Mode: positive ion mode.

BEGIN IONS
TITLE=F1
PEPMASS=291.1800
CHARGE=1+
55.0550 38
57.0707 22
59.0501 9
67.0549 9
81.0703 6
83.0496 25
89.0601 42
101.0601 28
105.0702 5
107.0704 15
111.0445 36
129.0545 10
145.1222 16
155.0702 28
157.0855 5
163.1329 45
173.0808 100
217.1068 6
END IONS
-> Ion C14H27O6+, likely [M+H]+ of C14H26O6; structure open. Observed at 295 s.
Candidates for C14H26O6 [M+H]+, with the chance of each: 6-[2-(2-butoxyethoxy)ethoxy]-6-oxohexanoic acid, CCCCOCCOCCOC(=O)CCCCC(=O)O: 0.46; not listed: 0.54
Assigned peaks: 217.1068 C10H17O5+; 173.0808 C8H13O4+; 163.1329 C8H19O3+; 157.0855 C8H13O3+; 155.0702 C8H11O3+; 145.1222 C8H17O2+; 129.0545 C6H9O3+; 111.0445 C6H7O2+; 107.0704 C4H11O3+; 105.0702 C8H9+; 101.0601 C5H9O2+; 89.0601 C4H9O2+; 83.0496 C5H7O+; 81.0703 C6H9+; 67.0549 C5H7+; 59.0501 C3H7O+; 57.0707 C4H9+; 55.0550 C4H7+

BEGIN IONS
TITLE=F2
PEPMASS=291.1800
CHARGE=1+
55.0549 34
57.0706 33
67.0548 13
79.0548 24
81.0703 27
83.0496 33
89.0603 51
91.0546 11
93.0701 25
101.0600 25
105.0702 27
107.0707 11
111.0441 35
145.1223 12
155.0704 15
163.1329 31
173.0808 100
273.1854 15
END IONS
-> Ion C14H27O6+, likely [M+H]+ of C14H26O6; structure open. Observed at 299 s.
Candidates for C14H26O6 [M+H]+, with the chance of each: 6-[2-(2-butoxyethoxy)ethoxy]-6-oxohexanoic acid, CCCCOCCOCCOC(=O)CCCCC(=O)O: 0.46; not listed: 0.54
Assigned peaks: 173.0808 C8H13O4+; 163.1329 C8H19O3+; 155.0704 C8H11O3+; 145.1223 C8H17O2+; 111.0441 C6H7O2+; 107.0707 C4H11O3+; 105.0702 C8H9+; 101.0600 C5H9O2+; 93.0701 C7H9+; 91.0546 C7H7+; 89.0603 C4H9O2+; 83.0496 C5H7O+; 81.0703 C6H9+; 79.0548 C6H7+; 67.0548 C5H7+; 57.0706 C4H9+; 55.0549 C4H7+

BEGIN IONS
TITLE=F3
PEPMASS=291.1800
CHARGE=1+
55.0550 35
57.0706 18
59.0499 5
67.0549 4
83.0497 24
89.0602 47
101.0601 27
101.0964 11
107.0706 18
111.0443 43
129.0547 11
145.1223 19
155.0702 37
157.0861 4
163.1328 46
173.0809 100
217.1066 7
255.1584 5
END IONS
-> Ion C14H27O6+, likely [M+H]+ of C14H26O6; structure open. Observed at 296 s.
Candidates for C14H26O6 [M+H]+, with the chance of each: 6-[2-(2-butoxyethoxy)ethoxy]-6-oxohexanoic acid, CCCCOCCOCCOC(=O)CCCCC(=O)O: 0.46; not listed: 0.54
Assigned peaks: 255.1584 C14H23O4+; 217.1066 C10H17O5+; 173.0809 C8H13O4+; 163.1328 C8H19O3+; 157.0861 C8H13O3+; 155.0702 C8H11O3+; 145.1223 C8H17O2+; 129.0547 C6H9O3+; 111.0443 C6H7O2+; 107.0706 C4H11O3+; 101.0964 C6H13O+; 101.0601 C5H9O2+; 89.0602 C4H9O2+; 83.0497 C5H7O+; 67.0549 C5H7+; 59.0499 C3H7O+; 57.0706 C4H9+; 55.0550 C4H7+

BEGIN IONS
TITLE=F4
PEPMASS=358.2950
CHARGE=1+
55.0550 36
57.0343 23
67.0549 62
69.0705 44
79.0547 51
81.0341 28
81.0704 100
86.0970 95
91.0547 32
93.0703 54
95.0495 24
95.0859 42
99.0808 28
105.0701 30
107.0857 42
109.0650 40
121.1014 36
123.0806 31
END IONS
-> Ion formula C20H40NO4+; adduct and structure open. Observed at 373 s.
Assigned peaks: 123.0806 C8H11O+; 121.1014 C9H13+; 109.0650 C7H9O+; 107.0857 C8H11+; 105.0701 C8H9+; 99.0808 C6H11O+; 95.0859 C7H11+; 95.0495 C6H7O+; 93.0703 C7H9+; 91.0547 C7H7+; 81.0704 C6H9+; 81.0341 C5H5O+; 79.0547 C6H7+; 69.0705 C5H9+; 67.0549 C5H7+; 57.0343 C3H5O+; 55.0550 C4H7+

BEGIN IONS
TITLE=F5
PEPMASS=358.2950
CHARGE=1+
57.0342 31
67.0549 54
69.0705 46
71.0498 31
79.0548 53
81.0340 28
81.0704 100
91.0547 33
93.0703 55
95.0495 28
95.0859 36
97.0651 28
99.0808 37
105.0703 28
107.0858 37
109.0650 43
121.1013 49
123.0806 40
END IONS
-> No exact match. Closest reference: 14-hydroxy-14-(hydroxymethyl)-5,9-dimethyltetracyclo[11.2.1.0,.0,]hexadecane-5-carboxylic acid, CC1(C(=O)O)CCCC2(C)C3CCC4CC3(CCC12)CC4(O)CO ([M+NH4]+ 354.2639), shifted by +4.0313 (+H4). So [M+NH4]+ of C20H36O4. Treat the relationship as a lead only. Observed at 375 s.
Assigned peaks: 123.0806 C8H11O+; 121.1013 C9H13+; 109.0650 C7H9O+; 107.0858 C8H11+; 105.0703 C8H9+; 99.0808 C6H11O+; 97.0651 C6H9O+; 95.0859 C7H11+; 95.0495 C6H7O+; 93.0703 C7H9+; 91.0547 C7H7+; 81.0704 C6H9+; 79.0548 C6H7+; 71.0498 C4H7O+; 69.0705 C5H9+; 67.0549 C5H7+; 57.0342 C3H5O+

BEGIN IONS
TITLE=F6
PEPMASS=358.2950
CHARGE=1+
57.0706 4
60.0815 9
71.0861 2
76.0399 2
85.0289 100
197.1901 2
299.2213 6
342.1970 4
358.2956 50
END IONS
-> Level 3: CAR 13:0 | C20H39NO4 | [M+H]+. Observed at 346 s.
Assigned peaks: 358.2956 precursor; 299.2213 C17H31O4+; 85.0289 C4H5O2+; 60.0815 C3H10N+

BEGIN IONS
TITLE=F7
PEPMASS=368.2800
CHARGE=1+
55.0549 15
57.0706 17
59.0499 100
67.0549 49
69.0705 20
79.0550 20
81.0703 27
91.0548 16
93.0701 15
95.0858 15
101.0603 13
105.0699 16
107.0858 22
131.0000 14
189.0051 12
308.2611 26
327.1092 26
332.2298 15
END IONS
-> Ion formula C21H38NO4+; adduct and structure open. Observed at 344 s.
Assigned peaks: 308.2611 C19H34NO2+; 107.0858 C8H11+; 105.0699 C8H9+; 101.0603 C5H9O2+; 95.0858 C7H11+; 93.0701 C7H9+; 91.0548 C7H7+; 81.0703 C6H9+; 79.0550 C6H7+; 69.0705 C5H9+; 67.0549 C5H7+; 59.0499 C3H7O+; 57.0706 C4H9+; 55.0549 C4H7+

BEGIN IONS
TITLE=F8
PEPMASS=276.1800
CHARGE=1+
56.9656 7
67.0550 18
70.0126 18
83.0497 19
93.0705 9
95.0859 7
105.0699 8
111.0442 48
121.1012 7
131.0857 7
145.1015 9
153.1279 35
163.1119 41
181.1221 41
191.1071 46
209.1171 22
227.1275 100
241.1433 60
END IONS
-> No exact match. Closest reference: 4-Oxododecanedioic acid, O=C(O)CCCCCCCC(=O)CCC(=O)O ([M+NH4]+ 262.1649), shifted by +14.0157 (+CH2). Ion C13H26NO5+, neutral C13H22O5. Treat the relationship as a lead only. Observed at 296 s.
Assigned peaks: 241.1433 C13H21O4+; 227.1275 C12H19O4+; 209.1171 C12H17O3+; 191.1071 C12H15O2+; 181.1221 C11H17O2+; 163.1119 C11H15O+; 153.1279 C10H17O+; 145.1015 C11H13+; 131.0857 C10H11+; 121.1012 C9H13+; 111.0442 C6H7O2+; 105.0699 C8H9+; 95.0859 C7H11+; 93.0705 C7H9+; 83.0497 C5H7O+

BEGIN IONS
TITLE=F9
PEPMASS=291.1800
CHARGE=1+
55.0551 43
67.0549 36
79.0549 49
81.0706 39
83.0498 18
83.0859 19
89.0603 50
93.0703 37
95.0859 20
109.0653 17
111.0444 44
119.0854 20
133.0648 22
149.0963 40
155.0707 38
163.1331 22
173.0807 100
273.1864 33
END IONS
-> Ion C14H27O6+, likely [M+H]+ of C14H26O6; structure open. Observed at 301 s.
Candidates for C14H26O6 [M+H]+, with the chance of each: 6-[2-(2-butoxyethoxy)ethoxy]-6-oxohexanoic acid, CCCCOCCOCCOC(=O)CCCCC(=O)O: 0.18; not listed: 0.82
Assigned peaks: 173.0807 C8H13O4+; 163.1331 C8H19O3+; 155.0707 C8H11O3+; 149.0963 C10H13O+; 133.0648 C9H9O+; 119.0854 C9H11+; 111.0444 C6H7O2+; 109.0653 C7H9O+; 95.0859 C7H11+; 93.0703 C7H9+; 89.0603 C4H9O2+; 83.0859 C6H11+; 83.0498 C5H7O+; 81.0706 C6H9+; 79.0549 C6H7+; 67.0549 C5H7+; 55.0551 C4H7+

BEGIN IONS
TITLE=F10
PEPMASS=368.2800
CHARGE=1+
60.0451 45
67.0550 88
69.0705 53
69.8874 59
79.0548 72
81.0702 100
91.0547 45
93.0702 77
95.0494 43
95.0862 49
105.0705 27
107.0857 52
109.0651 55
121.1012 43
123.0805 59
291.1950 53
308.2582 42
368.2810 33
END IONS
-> Ion formula C21H38NO4+; adduct and structure open. Observed at 324 s.
Assigned peaks: 368.2810 precursor; 308.2582 C19H34NO2+; 291.1950 C18H27O3+; 123.0805 C8H11O+; 121.1012 C9H13+; 109.0651 C7H9O+; 107.0857 C8H11+; 105.0705 C8H9+; 95.0862 C7H11+; 95.0494 C6H7O+; 93.0702 C7H9+; 91.0547 C7H7+; 81.0702 C6H9+; 79.0548 C6H7+; 69.0705 C5H9+; 67.0550 C5H7+; 60.0451 C2H6NO+

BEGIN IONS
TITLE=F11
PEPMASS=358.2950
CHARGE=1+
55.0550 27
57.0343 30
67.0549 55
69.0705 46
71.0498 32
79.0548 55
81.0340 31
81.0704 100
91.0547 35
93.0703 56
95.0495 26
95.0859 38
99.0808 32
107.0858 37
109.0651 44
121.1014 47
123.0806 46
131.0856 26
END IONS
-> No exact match. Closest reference: 14-hydroxy-14-(hydroxymethyl)-5,9-dimethyltetracyclo[11.2.1.0,.0,]hexadecane-5-carboxylic acid, CC1(C(=O)O)CCCC2(C)C3CCC4CC3(CCC12)CC4(O)CO ([M+NH4]+ 354.2639), shifted by +4.0313 (+H4). That gives C20H36O4 ([M+NH4]+). Treat the relationship as a lead only. Observed at 376 s.
Assigned peaks: 131.0856 C10H11+; 123.0806 C8H11O+; 121.1014 C9H13+; 109.0651 C7H9O+; 107.0858 C8H11+; 99.0808 C6H11O+; 95.0859 C7H11+; 95.0495 C6H7O+; 93.0703 C7H9+; 91.0547 C7H7+; 81.0704 C6H9+; 79.0548 C6H7+; 71.0498 C4H7O+; 69.0705 C5H9+; 67.0549 C5H7+; 57.0343 C3H5O+; 55.0550 C4H7+

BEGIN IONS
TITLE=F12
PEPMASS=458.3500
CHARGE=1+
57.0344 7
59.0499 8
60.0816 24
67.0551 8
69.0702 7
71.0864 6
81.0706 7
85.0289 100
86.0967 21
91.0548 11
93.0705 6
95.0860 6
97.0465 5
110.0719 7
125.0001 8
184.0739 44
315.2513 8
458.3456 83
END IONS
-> [M+H]+ of CAR 18:1;O2, C25H47NO6 (rule-based lipid annotation). Only the carbons, unsaturation and extra oxygens of the chain are known. Observed at 346 s.
Assigned peaks: 458.3456 precursor; 315.2513 C18H35O4+; 95.0860 C7H11+; 93.0705 C7H9+; 91.0548 C7H7+; 86.0967 C5H12N+; 85.0289 C4H5O2+; 81.0706 C6H9+; 71.0864 C5H11+; 69.0702 C5H9+; 67.0551 C5H7+; 60.0816 C3H10N+; 59.0499 C3H7O+; 57.0344 C3H5O+

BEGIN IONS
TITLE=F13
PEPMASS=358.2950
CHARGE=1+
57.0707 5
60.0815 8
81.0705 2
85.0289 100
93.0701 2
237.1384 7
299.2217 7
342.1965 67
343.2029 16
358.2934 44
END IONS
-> Level 3: CAR 13:0 | C20H39NO4 | [M+H]+. Observed at 344 s.
Assigned peaks: 358.2934 precursor; 299.2217 C17H31O4+; 85.0289 C4H5O2+; 60.0815 C3H10N+; 57.0707 C4H9+

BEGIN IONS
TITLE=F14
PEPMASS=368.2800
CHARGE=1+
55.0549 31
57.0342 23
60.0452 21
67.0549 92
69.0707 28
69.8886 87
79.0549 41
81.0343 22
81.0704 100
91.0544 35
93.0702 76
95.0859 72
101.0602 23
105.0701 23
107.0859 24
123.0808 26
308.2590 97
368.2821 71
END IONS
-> Ion formula C21H38NO4+; adduct and structure open. Observed at 325 s.
Assigned peaks: 368.2821 precursor; 308.2590 C19H34NO2+; 123.0808 C8H11O+; 107.0859 C8H11+; 105.0701 C8H9+; 101.0602 C5H9O2+; 95.0859 C7H11+; 93.0702 C7H9+; 91.0544 C7H7+; 81.0704 C6H9+; 81.0343 C5H5O+; 79.0549 C6H7+; 69.0707 C5H9+; 67.0549 C5H7+; 60.0452 C2H6NO+; 57.0342 C3H5O+; 55.0549 C4H7+

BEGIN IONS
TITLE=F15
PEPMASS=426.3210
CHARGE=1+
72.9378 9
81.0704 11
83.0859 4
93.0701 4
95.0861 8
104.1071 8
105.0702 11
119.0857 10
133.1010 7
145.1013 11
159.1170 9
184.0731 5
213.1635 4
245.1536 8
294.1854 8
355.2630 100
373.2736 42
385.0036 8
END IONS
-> Ion formula C24H44NO5+; adduct and structure open. Likely class: Steroids and steroid derivatives. Observed at 334 s.
Assigned peaks: 373.2736 C24H37O3+; 355.2630 C24H35O2+; 213.1635 C16H21+; 159.1170 C12H15+; 145.1013 C11H13+; 133.1010 C10H13+; 119.0857 C9H11+; 105.0702 C8H9+; 95.0861 C7H11+; 93.0701 C7H9+; 83.0859 C6H11+; 81.0704 C6H9+

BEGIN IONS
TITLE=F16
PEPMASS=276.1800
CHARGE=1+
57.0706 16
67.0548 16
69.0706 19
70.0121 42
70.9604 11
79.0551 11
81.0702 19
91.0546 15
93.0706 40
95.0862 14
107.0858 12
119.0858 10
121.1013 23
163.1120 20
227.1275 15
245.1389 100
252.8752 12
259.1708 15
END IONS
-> Ion formula C13H26NO5+; adduct and structure open. Observed at 305 s.
Assigned peaks: 245.1389 C12H21O5+; 227.1275 C12H19O4+; 163.1120 C11H15O+; 121.1013 C9H13+; 119.0858 C9H11+; 107.0858 C8H11+; 95.0862 C7H11+; 93.0706 C7H9+; 91.0546 C7H7+; 81.0702 C6H9+; 79.0551 C6H7+; 69.0706 C5H9+; 67.0548 C5H7+; 57.0706 C4H9+

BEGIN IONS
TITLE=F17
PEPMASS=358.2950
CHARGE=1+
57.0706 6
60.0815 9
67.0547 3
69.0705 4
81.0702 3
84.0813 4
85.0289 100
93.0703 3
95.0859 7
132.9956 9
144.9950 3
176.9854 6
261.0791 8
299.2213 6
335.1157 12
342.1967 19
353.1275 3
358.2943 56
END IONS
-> Lipid: CAR 13:0 (C20H39NO4, [M+H]+). Observed at 347 s.
Assigned peaks: 358.2943 precursor; 299.2213 C17H31O4+; 95.0859 C7H11+; 85.0289 C4H5O2+; 60.0815 C3H10N+; 57.0706 C4H9+

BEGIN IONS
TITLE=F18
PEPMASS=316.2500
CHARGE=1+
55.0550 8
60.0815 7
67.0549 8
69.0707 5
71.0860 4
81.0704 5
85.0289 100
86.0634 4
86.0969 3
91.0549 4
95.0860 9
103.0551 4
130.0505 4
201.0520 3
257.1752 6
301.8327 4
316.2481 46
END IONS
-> Level 3: C17H33NO4 | [M+H]+ | CAR 10:0 or isomer. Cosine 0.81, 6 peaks. Observed at 301 s.
Assigned peaks: 316.2481 precursor; 257.1752 C14H25O4+; 95.0860 C7H11+; 85.0289 C4H5O2+; 81.0704 C6H9+; 71.0860 C5H11+; 60.0815 C3H10N+

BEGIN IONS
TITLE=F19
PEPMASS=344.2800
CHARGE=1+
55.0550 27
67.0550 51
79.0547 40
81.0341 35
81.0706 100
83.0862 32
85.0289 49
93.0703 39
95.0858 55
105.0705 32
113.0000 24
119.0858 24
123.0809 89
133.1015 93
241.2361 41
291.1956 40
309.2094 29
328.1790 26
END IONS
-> Ion formula C19H38NO4+; adduct and structure open. Observed at 332 s.
Assigned peaks: 133.1015 C10H13+; 123.0809 C8H11O+; 119.0858 C9H11+; 105.0705 C8H9+; 95.0858 C7H11+; 93.0703 C7H9+; 85.0289 C4H5O2+; 83.0862 C6H11+; 81.0706 C6H9+; 81.0341 C5H5O+; 79.0547 C6H7+; 67.0550 C5H7+; 55.0550 C4H7+

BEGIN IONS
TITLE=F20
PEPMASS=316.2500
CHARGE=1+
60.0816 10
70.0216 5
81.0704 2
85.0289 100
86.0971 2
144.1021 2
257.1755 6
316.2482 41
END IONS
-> Lipid CAR 10:0 (C17H33NO4, [M+H]+), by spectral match. Belongs to acylcarnitine. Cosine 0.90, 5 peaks. Observed at 299 s.
Assigned peaks: 316.2482 precursor; 257.1755 C14H25O4+; 144.1021 C7H14NO2+; 85.0289 C4H5O2+; 81.0704 C6H9+; 60.0816 C3H10N+

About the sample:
Sample origin: Papio
MS platform: Q Exactive
Study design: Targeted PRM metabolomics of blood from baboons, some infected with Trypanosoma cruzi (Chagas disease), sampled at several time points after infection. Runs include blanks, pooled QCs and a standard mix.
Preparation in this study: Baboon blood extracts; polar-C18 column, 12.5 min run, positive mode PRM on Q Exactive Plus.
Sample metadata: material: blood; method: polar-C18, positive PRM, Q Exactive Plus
Dataset: Massive UTEP BB Pos PRM 04192019
